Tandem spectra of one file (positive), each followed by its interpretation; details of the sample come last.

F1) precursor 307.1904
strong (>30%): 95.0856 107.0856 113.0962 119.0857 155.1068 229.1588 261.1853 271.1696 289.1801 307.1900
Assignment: Level 3: related to the [M+H]+ ion of Damsin, C=C1C(=O)OC2C1CCC(C)C1CCC(=O)C12C, with +C3H6O (+58.0419 Da). So [M+H]+ of C18H26O4. The scaffold is a hypothesis. RT = 8.2 min.
Annotated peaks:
95.0856 C7H11+
107.0856 C8H11+
119.0857 C9H11+ (C9H16O4 lost)
155.1068 C9H15O2+ (C9H12O2 lost)
229.1588 C16H21O+ (C2H6O3 lost)
261.1853 C17H25O2+ (CH2O2 lost)
271.1696 C18H23O2+ (2 H2O lost)
289.1801 C18H25O3+ (H2O lost)
307.1900 precursor

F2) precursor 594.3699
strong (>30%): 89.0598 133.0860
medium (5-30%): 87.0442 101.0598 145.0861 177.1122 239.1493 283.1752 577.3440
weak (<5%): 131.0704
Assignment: Ion C25H56NO14+, likely [M+NH4]+ of C25H52O14; structure open. Likely class: Glycerolipids. RT = 4.2 min.
Annotated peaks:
87.0442 C4H7O2+
89.0598 C4H9O2+
101.0598 C5H9O2+
131.0704 C6H11O3+
133.0860 C6H13O3+
145.0861 C7H13O3+
177.1122 C8H17O4+
239.1493 C10H23O6+
283.1752 C12H27O7+
577.3440 C25H53O14+ (NH3 lost)
Chance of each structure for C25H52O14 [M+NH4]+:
OCCOCCOCCOCCOCCOCCOCC(O)COCCOCCOCCOCCOCCO (in silico) 0.07
OCCOCCOCCOCCOCCOCCOCCOCCOCCOCCOCCOCC(O)CO (in silico) 0.05
COC(O)COCCOCCOCCOCCOCCOCCOCCOCCOCCOCCOCCO 0.04
OCCOCCOCCOCCOCCOCCOCCOCC(O)COCCOCCOCCOCCO (in silico) 0.03
something else 0.81

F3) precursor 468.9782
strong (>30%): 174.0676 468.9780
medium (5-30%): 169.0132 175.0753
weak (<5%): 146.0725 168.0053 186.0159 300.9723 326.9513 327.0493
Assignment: Unknown. RT = 8.2 min

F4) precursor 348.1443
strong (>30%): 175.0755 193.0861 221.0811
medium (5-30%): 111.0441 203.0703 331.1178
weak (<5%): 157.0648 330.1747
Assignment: The ion is C18H22NO6+. RT = 7.5 min.
Annotated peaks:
111.0441 C6H7O2+
175.0755 C11H11O2+ (C7H11NO4 lost)
193.0861 C11H13O3+ (C7H9NO3 lost)
203.0703 C12H11O3+ (C6H11NO3 lost)
221.0811 C12H13O4+ (C6H9NO2 lost)
331.1178 C18H19O6+ (NH3 lost)

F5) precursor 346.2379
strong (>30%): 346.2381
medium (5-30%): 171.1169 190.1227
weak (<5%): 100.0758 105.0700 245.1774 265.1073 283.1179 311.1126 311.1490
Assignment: Tentative composition C21H32NO3+. RT = 4.9 min.
Annotated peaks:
100.0758 C5H10NO+
105.0700 C8H9+
171.1169 C13H15+ (C8H17NO3 lost)
190.1227 C12H16NO+ (C9H16O2 lost)
245.1774 C16H23NO+•
346.2381 precursor

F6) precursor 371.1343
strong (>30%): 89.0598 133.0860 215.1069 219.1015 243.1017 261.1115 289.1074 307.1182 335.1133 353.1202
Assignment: Ion C17H23O9+, likely [M+H]+ of C17H22O9; structure open. RT = 3.9 min.
Annotated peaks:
89.0598 C4H9O2+
133.0860 C6H13O3+
215.1069 C14H15O2+ (C3H8O7 lost)
219.1015 C13H15O3+ (C4H8O6 lost)
243.1017 C15H15O3+ (C2H8O6 lost)
261.1115 C15H17O4+ (C2H6O5 lost)
289.1074 C16H17O5+ (CH6O4 lost)
307.1182 C16H19O6+ (CH2O2 + H2O lost)
335.1133 C17H19O7+ (2 H2O lost)

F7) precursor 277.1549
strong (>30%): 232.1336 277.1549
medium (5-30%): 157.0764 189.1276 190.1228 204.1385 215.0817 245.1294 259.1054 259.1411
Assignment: The ion is C15H21N2O3+. RT = 4.4 min.
Annotated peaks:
157.0764 C10H9N2+ (C5H12O3 lost)
189.1276 C13H17O+ (C2H4N2O2 lost)
190.1228 C12H16NO+ (C3H5NO2 lost)
204.1385 C13H18NO+ (C2H3NO2 lost)
215.0817 C12H11N2O2+ (C3H10O lost)
232.1336 C14H18NO2+ (CH3NO lost)
245.1294 C14H17N2O2+ (CH4O lost)
277.1549 precursor

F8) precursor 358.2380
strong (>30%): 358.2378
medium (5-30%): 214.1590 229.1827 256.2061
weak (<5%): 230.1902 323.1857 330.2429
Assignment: Tentative composition C22H32NO3+. RT = 7.1 min.
Annotated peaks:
214.1590 C15H20N+ (C7H12O3 lost)
229.1827 C16H23N+•
230.1902 C16H24N+ (C6H8O3 lost)
256.2061 C18H26N+ (C4H6O3 lost)
330.2429 C21H32NO2+ (CO lost)
358.2378 precursor

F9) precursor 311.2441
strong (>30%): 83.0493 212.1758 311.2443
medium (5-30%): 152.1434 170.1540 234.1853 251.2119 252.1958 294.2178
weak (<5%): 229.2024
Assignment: Ion C16H31N4O2+, likely [M+H]+ of C16H30N4O2; structure open. RT = 6.4 min.
Annotated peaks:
83.0493 C5H7O+
152.1434 C10H18N+ (C6H13N3O2 lost)
170.1540 C10H20NO+ (C6H11N3O lost)
212.1758 C11H22N3O+ (C5H9NO lost)
229.2024 C11H25N4O+ (C5H6O lost)
234.1853 C15H24NO+ (CH7N3O lost)
251.2119 C15H27N2O+ (CH4N2O lost)
252.1958 C15H26NO2+ (CH5N3 lost)
294.2178 C16H28N3O2+ (NH3 lost)
311.2443 precursor

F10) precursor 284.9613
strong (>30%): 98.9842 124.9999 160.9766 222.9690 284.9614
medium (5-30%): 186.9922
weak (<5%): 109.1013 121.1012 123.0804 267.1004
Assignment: Formula C6H12Cl3O4P, ion [M+H]+. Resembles Tris(2-chloroethyl) phosphate (O=P(OCCCl)(OCCCl)OCCCl) but not peak for peak; possibly an isomer. Compound class: Organic phosphoric acids and derivatives. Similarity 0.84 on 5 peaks. RT = 7.4 min

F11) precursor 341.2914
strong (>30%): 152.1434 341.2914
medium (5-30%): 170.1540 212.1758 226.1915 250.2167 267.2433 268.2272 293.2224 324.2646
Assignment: The ion is C18H37N4O2+. RT = 7.4 min.
Annotated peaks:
152.1434 C10H18N+ (C8H19N3O2 lost)
170.1540 C10H20NO+ (C8H17N3O lost)
212.1758 C11H22N3O+ (C7H15NO lost)
226.1915 C12H24N3O+ (C6H13NO lost)
250.2167 C16H28NO+ (C2H9N3O lost)
267.2433 C16H31N2O+ (C2H6N2O lost)
268.2272 C16H30NO2+ (C2H7N3 lost)
324.2646 C18H34N3O2+ (NH3 lost)
341.2914 precursor

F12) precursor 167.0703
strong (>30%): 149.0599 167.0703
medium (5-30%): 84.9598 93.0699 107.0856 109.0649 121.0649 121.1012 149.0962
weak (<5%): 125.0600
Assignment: Ion C9H11O3+, likely [M+H]+ of C9H10O3; structure open. RT = 3.9 min.
Annotated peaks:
93.0699 C7H9+ (C2H2O3 lost)
109.0649 C7H9O+ (C2H2O2 lost)
121.0649 C8H9O+ (CH2O2 lost)
125.0600 C7H9O2+ (C2H2O lost)
149.0599 C9H9O2+ (H2O lost)
167.0703 precursor

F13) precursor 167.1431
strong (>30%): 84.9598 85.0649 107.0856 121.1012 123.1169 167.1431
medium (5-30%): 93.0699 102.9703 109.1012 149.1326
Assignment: The ion is C11H19O+. RT = 7.3 min.
Annotated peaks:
85.0649 C5H9O+ (C6H10 lost)
93.0699 C7H9+ (C4H10O lost)
107.0856 C8H11+ (C3H8O lost)
109.1012 C8H13+ (C3H6O lost)
121.1012 C9H13+ (C2H6O lost)
123.1169 C9H15+ (C2H4O lost)
149.1326 C11H17+ (H2O lost)
167.1431 precursor

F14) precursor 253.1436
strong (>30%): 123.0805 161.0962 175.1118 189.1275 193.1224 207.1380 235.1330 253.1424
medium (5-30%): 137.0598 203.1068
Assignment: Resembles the [M+H-H2O]+ spectrum of artemisinin (CC1CCC2C(C)C(=O)OC3OC4(C)CCC1C32OO4, m/z 265.1434); the precursor differs by -C. Ion formula C14H21O4+. The formula is firmer than the structure. RT = 7.5 min.
Annotated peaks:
123.0805 C8H11O+ (C6H10O3 lost)
161.0962 C11H13O+ (C3H8O3 lost)
175.1118 C12H15O+ (C2H6O3 lost)
189.1275 C13H17O+ (CH2O2 + H2O lost)
193.1224 C12H17O2+ (C2H4O2 lost)
207.1380 C13H19O2+ (CH2O2 lost)
235.1330 C14H19O3+ (H2O lost)
253.1424 precursor

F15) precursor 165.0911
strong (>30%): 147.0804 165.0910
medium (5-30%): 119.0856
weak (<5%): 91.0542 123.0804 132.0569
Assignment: The ion is C10H13O2+. RT = 7.9 min.
Annotated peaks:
119.0856 C9H11+ (CH2O2 lost)
147.0804 C10H11O+ (H2O lost)
165.0910 precursor

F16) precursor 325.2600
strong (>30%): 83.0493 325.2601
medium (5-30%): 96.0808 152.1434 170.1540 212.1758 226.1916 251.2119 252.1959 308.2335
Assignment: Tentative composition C17H33N4O2+. RT = 6.6 min.
Annotated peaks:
83.0493 C5H7O+
96.0808 C6H10N+
152.1434 C10H18N+ (C7H15N3O2 lost)
170.1540 C10H20NO+ (C7H13N3O lost)
212.1758 C11H22N3O+ (C6H11NO lost)
226.1916 C12H24N3O+ (C5H9NO lost)
251.2119 C15H27N2O+ (C2H6N2O lost)
252.1959 C15H26NO2+ (C2H7N3 lost)
308.2335 C17H30N3O2+ (NH3 lost)
325.2601 precursor

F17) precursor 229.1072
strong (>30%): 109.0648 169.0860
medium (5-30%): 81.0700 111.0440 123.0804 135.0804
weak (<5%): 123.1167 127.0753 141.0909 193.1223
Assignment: Ion C11H17O5+, likely [M+H]+ of C11H16O5; structure open. RT = 5.2 min.
Annotated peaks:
81.0700 C6H9+ (C5H8O5 lost)
109.0648 C7H9O+ (C4H8O4 lost)
111.0440 C6H7O2+ (C5H10O3 lost)
123.0804 C8H11O+ (C3H6O4 lost)
123.1167 C9H15+ (C2H2O5 lost)
127.0753 C7H11O2+ (C4H6O3 lost)
135.0804 C9H11O+ (C2H6O4 lost)
141.0909 C8H13O2+ (C3H4O3 lost)
169.0860 C9H13O3+ (C2H4O2 lost)

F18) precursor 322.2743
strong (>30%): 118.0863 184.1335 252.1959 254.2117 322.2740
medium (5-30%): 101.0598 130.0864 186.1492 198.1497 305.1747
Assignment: The ion is C20H36NO2+. RT = 7.5 min.
Annotated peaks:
101.0598 C5H9O2+
118.0863 C5H12NO2+
130.0864 C6H12NO2+ (C14H24 lost)
184.1335 C10H18NO2+ (C10H18 lost)
186.1492 C10H20NO2+ (C10H16 lost)
198.1497 C11H20NO2+ (C9H16 lost)
252.1959 C15H26NO2+ (C5H10 lost)
254.2117 C15H28NO2+ (C5H8 lost)
322.2740 precursor

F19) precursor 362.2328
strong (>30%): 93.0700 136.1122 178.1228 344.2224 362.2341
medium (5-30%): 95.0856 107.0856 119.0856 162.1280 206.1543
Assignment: Ion C21H32NO4+, likely [M+H]+ of C21H31NO4; structure open. RT = 7.1 min.
Annotated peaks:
93.0700 C7H9+
95.0856 C7H11+
107.0856 C8H11+
119.0856 C9H11+
136.1122 C9H14N+
162.1280 C11H16N+
178.1228 C11H16NO+ (C10H16O3 lost)
206.1543 C13H20NO+ (C8H12O3 lost)
344.2224 C21H30NO3+ (H2O lost)
362.2341 precursor

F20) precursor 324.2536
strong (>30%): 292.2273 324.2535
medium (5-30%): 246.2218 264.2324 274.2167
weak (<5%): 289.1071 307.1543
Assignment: Ion C19H34NO3+, likely [M+H]+ of C19H33NO3; structure open. RT = 5.8 min.
Annotated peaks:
246.2218 C17H28N+ (C2H6O3 lost)
264.2324 C17H30NO+ (C2H4O2 lost)
274.2167 C18H28NO+ (CH6O2 lost)
292.2273 C18H30NO2+ (CH4O lost)
324.2535 precursor

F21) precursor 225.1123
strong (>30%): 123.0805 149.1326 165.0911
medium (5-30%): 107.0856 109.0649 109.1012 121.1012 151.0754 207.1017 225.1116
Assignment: The ion is C12H17O4+. RT = 7.3 min.
Annotated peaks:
107.0856 C8H11+ (C4H6O4 lost)
109.0649 C7H9O+ (C5H8O3 lost)
109.1012 C8H13+ (C4H4O4 lost)
121.1012 C9H13+ (C3H4O4 lost)
123.0805 C8H11O+ (C4H6O3 lost)
151.0754 C9H11O2+ (C3H6O2 lost)
165.0911 C10H13O2+ (C2H4O2 lost)
207.1017 C12H15O3+ (H2O lost)
225.1116 precursor

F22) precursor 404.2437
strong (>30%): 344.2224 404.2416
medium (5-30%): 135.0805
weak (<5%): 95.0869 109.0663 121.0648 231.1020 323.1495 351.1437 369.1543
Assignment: Ion C23H34NO5+, likely [M+H]+ of C23H33NO5; structure open. RT = 5.8 min.
Annotated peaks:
135.0805 C9H11O+
344.2224 C21H30NO3+ (C2H4O2 lost)
404.2416 precursor

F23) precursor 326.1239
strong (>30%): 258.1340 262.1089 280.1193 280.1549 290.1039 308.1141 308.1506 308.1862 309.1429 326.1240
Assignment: The ion is C15H20NO7+. RT = 3.5 min.
Annotated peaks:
308.1141 C15H18NO6+ (H2O lost)
326.1240 precursor

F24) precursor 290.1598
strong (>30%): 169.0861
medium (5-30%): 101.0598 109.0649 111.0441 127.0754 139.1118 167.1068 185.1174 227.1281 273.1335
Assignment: The ion is C13H24NO6+. RT = 3.9 min.
Annotated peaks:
101.0598 C5H9O2+ (C8H15NO4 lost)
109.0649 C7H9O+ (C6H15NO5 lost)
111.0441 C6H7O2+ (C7H17NO4 lost)
127.0754 C7H11O2+ (C6H13NO4 lost)
139.1118 C9H15O+ (C4H9NO5 lost)
167.1068 C10H15O2+ (C3H9NO4 lost)
169.0861 C9H13O3+ (C4H11NO3 lost)
185.1174 C10H17O3+ (C3H7NO3 lost)
227.1281 C12H19O4+ (CH5NO2 lost)
273.1335 C13H21O6+ (NH3 lost)

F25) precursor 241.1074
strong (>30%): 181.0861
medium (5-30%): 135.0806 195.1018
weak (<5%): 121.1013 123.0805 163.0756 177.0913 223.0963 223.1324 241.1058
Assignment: Ion C12H17O5+, likely [M+H]+ of C12H16O5; structure open. RT = 4.8 min.
Annotated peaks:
135.0806 C9H11O+ (C3H6O4 lost)
163.0756 C10H11O2+ (C2H6O3 lost)
177.0913 C11H13O2+ (CH2O2 + H2O lost)
181.0861 C10H13O3+ (C2H4O2 lost)
195.1018 C11H15O3+ (CH2O2 lost)
241.1058 precursor

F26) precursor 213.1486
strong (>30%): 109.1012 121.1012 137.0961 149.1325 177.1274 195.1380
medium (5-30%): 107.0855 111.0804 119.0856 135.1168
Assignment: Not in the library, but it fragments like Loliolide (CC1(C)CC(O)CC2(C)OC(=O)C=C12) offset by +16.0313 = +CH4. That gives C12H20O3 ([M+H]+). The formula is firmer than the structure. RT = 6.8 min.
Annotated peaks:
107.0855 C8H11+ (C4H10O3 lost)
109.1012 C8H13+ (C4H8O3 lost)
111.0804 C7H11O+ (C5H10O2 lost)
119.0856 C9H11+ (C3H10O3 lost)
121.1012 C9H13+ (C3H8O3 lost)
135.1168 C10H15+ (C2H6O3 lost)
137.0961 C9H13O+ (C3H8O2 lost)
149.1325 C11H17+ (CH2O2 + H2O lost)
177.1274 C12H17O+ (2 H2O lost)
195.1380 C12H19O2+ (H2O lost)

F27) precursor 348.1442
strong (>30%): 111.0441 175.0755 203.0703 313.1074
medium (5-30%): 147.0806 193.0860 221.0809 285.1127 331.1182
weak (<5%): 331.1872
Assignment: Ion C18H22NO6+, likely [M+NH4]+ of C18H18O6; structure open. RT = 8.2 min.
Annotated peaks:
111.0441 C6H7O2+
147.0806 C10H11O+
175.0755 C11H11O2+ (C7H11NO4 lost)
193.0860 C11H13O3+ (C7H9NO3 lost)
203.0703 C12H11O3+ (C6H11NO3 lost)
221.0809 C12H13O4+ (C6H9NO2 lost)
285.1127 C17H17O4+ (CH5NO2 lost)
313.1074 C18H17O5+ (H2O + NH3 lost)
331.1182 C18H19O6+ (NH3 lost)
Chance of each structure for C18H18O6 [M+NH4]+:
bis(3-hydroxyphenyl) hexanedioate, O=C(CCCCC(=O)Oc1cccc(O)c1)Oc1cccc(O)c1 0.19
bis(2-hydroxyphenyl) hexanedioate, O=C(CCCCC(=O)Oc1ccccc1O)Oc1ccccc1O 0.03
something else 0.78

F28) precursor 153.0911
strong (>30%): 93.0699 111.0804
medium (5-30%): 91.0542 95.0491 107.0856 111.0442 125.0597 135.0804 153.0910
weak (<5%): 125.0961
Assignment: The ion is C9H13O2+. RT = 4.2 min.
Annotated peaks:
91.0542 C7H7+ (C2H6O2 lost)
93.0699 C7H9+ (C2H4O2 lost)
95.0491 C6H7O+ (C3H6O lost)
107.0856 C8H11+ (CH2O2 lost)
111.0442 C6H7O2+ (C3H6 lost)
111.0804 C7H11O+ (C2H2O lost)
125.0597 C7H9O2+ (C2H4 lost)
135.0804 C9H11O+ (H2O lost)
153.0910 precursor

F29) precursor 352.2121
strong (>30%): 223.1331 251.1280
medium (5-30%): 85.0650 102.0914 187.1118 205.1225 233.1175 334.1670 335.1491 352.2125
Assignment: The ion is C19H30NO5+. RT = 5.5 min.
Annotated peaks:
85.0650 C5H9O+
187.1118 C13H15O+ (C6H15NO4 lost)
205.1225 C13H17O2+ (C6H13NO3 lost)
223.1331 C13H19O3+ (C6H11NO2 lost)
233.1175 C14H17O3+ (C5H13NO2 lost)
251.1280 C14H19O4+ (C5H11NO lost)
352.2125 precursor

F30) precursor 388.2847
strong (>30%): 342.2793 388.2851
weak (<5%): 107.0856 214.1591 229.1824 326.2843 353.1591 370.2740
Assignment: The ion is C24H38NO3+. RT = 6.9 min.
Annotated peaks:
342.2793 C23H36NO+ (CH2O2 lost)
388.2851 precursor

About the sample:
Source given for the study: environmental samples
Mass spectrometer: Q Exactive
Preparation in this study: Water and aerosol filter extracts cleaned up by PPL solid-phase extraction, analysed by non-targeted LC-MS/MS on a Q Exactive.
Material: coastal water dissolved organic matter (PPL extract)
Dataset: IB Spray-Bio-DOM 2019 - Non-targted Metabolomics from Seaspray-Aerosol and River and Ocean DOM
Keywords: Sea Spray, Aerosol, DOM, Xenobiotics, Non-Targetd Metabolomics
